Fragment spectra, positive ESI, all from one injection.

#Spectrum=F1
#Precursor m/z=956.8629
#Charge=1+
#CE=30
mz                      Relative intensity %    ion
81.0707                 90                      C6H9+
83.0861                 65                      C6H11+
85.1016                 39                      C6H13+
92.0761                 63
95.0859                 100                     C7H11+
97.1017                 53                      C7H13+
109.1015                82                      C8H13+
121.1017                58                      C9H13+
123.1174                61                      C9H15+
659.5895                39                      C42H77NO4+•
-> The ion is C61H114NO6+. Class: Glycerolipids. Estimated probability 0.99. It comes off at 12.0 min.

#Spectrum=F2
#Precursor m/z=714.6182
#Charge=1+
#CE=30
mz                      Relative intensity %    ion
56.0312                 34
57.0865                 37
69.0707                 41                      C5H9+
71.0868                 43
147.1163                60
168.1106                47
213.8329                51
369.3537                100                     C27H45+
-> [M+NH4]+ of CE 22:6, C49H76O2 (rule-based lipid annotation). The chain is known only by its carbons and double bonds. It comes off at 12.1 min.

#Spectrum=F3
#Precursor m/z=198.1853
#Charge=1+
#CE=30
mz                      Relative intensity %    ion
58.0659                 11                      C3H8N+ (loss of C9H16O)
71.0863                 100                     C5H11+ (loss of C7H13NO)
98.0970                 53                      C6H12N+ (loss of C6H12O)
100.1126                97                      C6H14N+ (loss of C6H10O)
114.9829                10
127.1231                47
138.1277                15                      C9H16N+ (loss of C3H8O)
155.1545                18
176.9830                30
198.1853                18                      precursor
-> C12H24NO+; most likely C12H23NO as [M+H]+. No structure assigned. Estimated probability 0.93. It comes off at 12.8 min.

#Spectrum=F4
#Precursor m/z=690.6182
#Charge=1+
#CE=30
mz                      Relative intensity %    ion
71.0863                 20                      C5H11+
109.1015                31                      C8H13+
135.1170                20                      C10H15+
147.1170                54                      C11H15+
149.1324                19                      C11H17+
161.1323                22                      C12H17+
175.1477                26
369.3523                100                     C27H45+
370.3558                34
679.4537                19
-> Level 3: CE 20:4 | C47H76O2 | [M+NH4]+. The chain is known only by its carbons and double bonds. It comes off at 12.2 min.

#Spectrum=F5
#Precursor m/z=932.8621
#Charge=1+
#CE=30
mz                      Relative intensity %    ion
69.0706                 54                      C5H9+
71.0862                 48                      C5H11+
81.0706                 81                      C6H9+
83.0863                 69                      C6H11+
95.0860                 99                      C7H11+
97.1017                 68                      C7H13+
109.1016                59                      C8H13+
605.5466                68
631.5641                46
633.5834                100                     C41H77O4+
-> The ion is C59H114NO6+. Class: Glycerolipids. Estimated probability 1.00. It comes off at 12.1 min.

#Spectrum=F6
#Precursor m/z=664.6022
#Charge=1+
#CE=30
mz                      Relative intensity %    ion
81.0705                 15                      C6H9+
83.0862                 18                      C6H11+
95.0861                 16                      C7H11+
109.1014                28                      C8H13+
135.1172                22                      C10H15+
147.1173                42                      C11H15+
161.1323                32                      C12H17+
175.1480                22                      C13H19+
369.3518                100
370.3546                27
-> CE 18:3, C45H74O2, [M+NH4]+; cholesteryl ester by its class-specific fragments. It comes off at 12.1 min.

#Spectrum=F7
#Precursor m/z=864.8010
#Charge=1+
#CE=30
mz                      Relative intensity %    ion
71.0863                 55                      C5H11+
81.0706                 45                      C6H9+
83.0862                 57                      C6H11+
95.0860                 100                     C7H11+
97.1016                 49                      C7H13+
109.1016                59                      C8H13+
565.5172                43
577.5147                31
591.5350                53
593.5489                32
-> C54H106NO6+; most likely C54H102O6 as [M+NH4]+. No structure assigned. Class: Glycerolipids. Estimated probability 0.95. It comes off at 12.0 min.

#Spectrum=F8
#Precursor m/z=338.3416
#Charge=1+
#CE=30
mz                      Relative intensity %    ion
69.0708                 100                     C5H9+
81.0703                 63                      C6H9+
95.0862                 65                      C7H11+
97.1019                 100                     C7H13+
109.1014                68                      C8H13+
115.1301                42
121.1015                48                      C9H13+
173.9007                39
303.3036                45
338.3447                40                      precursor
-> The ion is C22H44NO+. Estimated probability 0.98. It comes off at 12.4 min.

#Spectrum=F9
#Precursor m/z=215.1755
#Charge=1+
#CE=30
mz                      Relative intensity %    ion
59.0613                 29                      C2H7N2+ (loss of C9H16O2)
85.0405                 19                      C3H5N2O+ (loss of C8H18O)
114.0917                86                      C6H12NO+ (loss of C5H11NO)
125.9856                12
155.1177                71                      C8H15N2O+ (loss of C3H8O)
155.1544                40                      C9H19N2+ (loss of C2H4O2)
155.9952                15
176.9833                15
194.9932                23
215.1754                100                     precursor
-> C11H23N2O2+; most likely C11H22N2O2 as [M+H]+. No structure assigned. Estimated probability 0.93. It comes off at 12.8 min.
Structure candidates for C11H22N2O2 [M+H]+, most likely first: CC(=O)CC(C)NCCCCNC(C)=O (11%); N-(4-acetamidobutyl)pentanamide, CCCCC(=O)NCCCCNC(C)=O (in silico) (6%); other (83%)

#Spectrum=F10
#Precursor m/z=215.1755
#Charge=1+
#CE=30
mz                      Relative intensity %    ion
85.0403                 16                      C3H5N2O+ (loss of C8H18O)
92.0766                 29
114.0915                77                      C6H12NO+ (loss of C5H11NO)
128.0004                14
155.1181                59                      C8H15N2O+ (loss of C3H8O)
155.1542                36                      C9H19N2+ (loss of C2H4O2)
156.1388                17                      C9H18NO+ (loss of C2H5NO)
176.9823                18
194.9935                25
215.1754                100                     precursor
-> C11H23N2O2+; most likely C11H22N2O2 as [M+H]+. No structure assigned. Estimated probability 0.93. It comes off at 12.2 min.
Structure candidates for C11H22N2O2 [M+H]+, most likely first: CC(=O)CC(C)NCCCCNC(C)=O (11%); N-(4-acetamidobutyl)pentanamide, CCCCC(=O)NCCCCNC(C)=O (in silico) (6%); other (83%)

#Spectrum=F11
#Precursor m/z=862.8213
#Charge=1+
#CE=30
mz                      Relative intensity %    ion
69.0707                 85                      C5H9+
71.0864                 100                     C5H11+
81.0706                 31                      C6H9+
83.0862                 74                      C6H11+
85.1017                 66                      C6H13+
92.0784                 35
95.0860                 33                      C7H11+
97.1017                 61                      C7H13+
111.1173                40                      C8H15+
563.5365                48
-> C55H108NO5+; most likely C55H104O5 as [M+NH4]+. No structure assigned. Estimated probability 0.96. It comes off at 12.1 min.

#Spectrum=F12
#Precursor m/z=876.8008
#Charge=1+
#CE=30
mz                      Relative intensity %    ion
69.0707                 35                      C5H9+
71.0864                 46                      C5H11+
81.0705                 45                      C6H9+
83.0861                 55                      C6H11+
95.0860                 77                      C7H11+
97.1019                 46                      C7H13+
109.1017                40                      C8H13+
577.5187                100
578.5238                36
603.5344                47
-> Level 3: TG 52:2 | C55H102O6 | [M+NH4]+. It comes off at 11.9 min.

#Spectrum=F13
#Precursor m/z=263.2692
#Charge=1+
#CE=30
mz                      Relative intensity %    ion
132.1385                100                     C7H18NO+ (loss of C7H17NO)
133.1419                7
146.1540                16                      C8H20NO+ (loss of C6H15NO)
-> The ion is C14H35N2O2+. Class: Organonitrogen compounds. This ion alone may not settle the call. Estimated probability 0.92. It comes off at 12.1 min.

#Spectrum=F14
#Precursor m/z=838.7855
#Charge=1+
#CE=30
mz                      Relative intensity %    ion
71.0864                 63                      C5H11+
81.0708                 57                      C6H9+
85.1019                 74                      C6H13+
95.0861                 100                     C7H11+
97.1016                 36                      C7H13+
109.1017                50                      C8H13+
537.4843                32
551.5031                40
552.5070                38
565.5162                69
-> C52H104NO6+; most likely C52H100O6 as [M+NH4]+. No structure assigned. Estimated probability 0.95. It comes off at 12.0 min.

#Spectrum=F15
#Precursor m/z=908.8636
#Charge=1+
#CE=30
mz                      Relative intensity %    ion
71.0864                 59                      C5H11+
81.0705                 69                      C6H9+
83.0862                 100                     C6H11+
85.1017                 90                      C6H13+
95.0862                 93                      C7H11+
97.1018                 83                      C7H13+
109.1017                69                      C8H13+
607.5637                87
608.5706                53
635.5983                77                      C41H79O4+
-> Tentative composition C57H114NO6+. It comes off at 12.3 min.

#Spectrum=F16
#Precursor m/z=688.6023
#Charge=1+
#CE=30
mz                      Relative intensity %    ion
92.0762                 54
95.0862                 28                      C7H11+
97.1020                 25                      C7H13+
109.1018                24                      C8H13+
123.1170                28                      C9H15+
135.1166                28                      C10H15+
147.1169                42                      C11H15+
161.1326                35                      C12H17+
175.1481                36                      C13H19+
369.3515                100
-> CE 20:5, C47H74O2, [M+NH4]+; cholesteryl ester by its class-specific fragments. It comes off at 12.0 min.

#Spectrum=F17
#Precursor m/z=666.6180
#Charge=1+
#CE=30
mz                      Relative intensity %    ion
92.0781                 20
95.0861                 31                      C7H11+
109.1016                39                      C8H13+
135.1171                39                      C10H15+
147.1170                45                      C11H15+
149.1328                18                      C11H17+
161.1328                34                      C12H17+
243.2110                20                      C18H27+
369.3516                100
370.3541                28
-> Lipid: CE 18:2 (C45H76O2, [M+NH4]+). Double-bond position and branching are not determined. It comes off at 12.3 min.

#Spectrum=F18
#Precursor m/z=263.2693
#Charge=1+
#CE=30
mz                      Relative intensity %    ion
132.1384                100                     C7H18NO+ (loss of C7H17NO)
133.1419                8
146.1540                16                      C8H20NO+ (loss of C6H15NO)
-> The ion is C14H35N2O2+. Class: Organonitrogen compounds. This ion alone may not settle the call. Estimated probability 0.93. It comes off at 12.5 min.

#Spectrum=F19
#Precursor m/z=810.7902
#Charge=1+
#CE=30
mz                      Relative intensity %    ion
57.0708                 78                      C4H9+
71.0864                 100                     C5H11+
85.1020                 75                      C6H13+
92.0769                 28
109.1015                19                      C8H13+
147.9388                20
247.2068                19                      C17H27O+
523.4706                20
553.1815                19
610.6184                18
-> C51H104NO5+; most likely C51H100O5 as [M+NH4]+. No structure assigned. Estimated probability 0.93. It comes off at 12.1 min.

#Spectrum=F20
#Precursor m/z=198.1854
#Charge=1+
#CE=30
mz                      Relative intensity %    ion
58.0660                 12                      C3H8N+ (loss of C9H16O)
71.0863                 100                     C5H11+ (loss of C7H13NO)
72.0816                 13                      C4H10N+ (loss of C8H14O)
98.0970                 61                      C6H12N+ (loss of C6H12O)
100.1126                97                      C6H14N+ (loss of C6H10O)
127.1231                54
138.1280                18                      C9H16N+ (loss of C3H8O)
155.1541                16
176.9831                20
198.1851                22                      precursor
-> C12H24NO+; most likely C12H23NO as [M+H]+. No structure assigned. Estimated probability 0.93. It comes off at 12.3 min.

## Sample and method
Source: Homo sapiens
Instrument: Thermo Q Exactive Orbitrap
Run details: genotype: IFITM3 overexpression; strain: K562; material: cultured cells; chromatography: Reversed phase; ACQUITY UPLC HSS T3 (150 x 2.1mm,1.8um); group: K562 Oe-IFITM3
Title: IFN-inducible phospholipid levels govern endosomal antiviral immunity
